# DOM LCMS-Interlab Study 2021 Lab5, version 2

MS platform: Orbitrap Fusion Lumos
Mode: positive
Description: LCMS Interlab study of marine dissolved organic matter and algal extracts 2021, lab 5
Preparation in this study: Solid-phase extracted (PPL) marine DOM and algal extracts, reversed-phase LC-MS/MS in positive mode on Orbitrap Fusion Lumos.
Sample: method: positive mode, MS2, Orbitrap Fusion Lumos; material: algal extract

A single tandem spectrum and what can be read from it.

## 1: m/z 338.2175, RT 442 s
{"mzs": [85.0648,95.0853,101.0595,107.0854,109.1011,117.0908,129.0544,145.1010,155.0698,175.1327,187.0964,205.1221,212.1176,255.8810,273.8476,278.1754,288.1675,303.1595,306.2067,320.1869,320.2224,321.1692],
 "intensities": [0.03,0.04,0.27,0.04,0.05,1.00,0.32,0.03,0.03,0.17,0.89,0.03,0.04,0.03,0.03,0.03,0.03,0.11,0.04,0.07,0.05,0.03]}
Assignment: Ion C15H32NO7+, likely [M+NH4]+ of C15H28O7; structure open. Confidence 0.90.
Fragment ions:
- 101.0595 C5H9O2+
- 107.0854 C8H11+
- 109.1011 C8H13+
- 117.0908 C6H13O2+
- 129.0544 C6H9O3+
- 175.1327 C9H19O3+
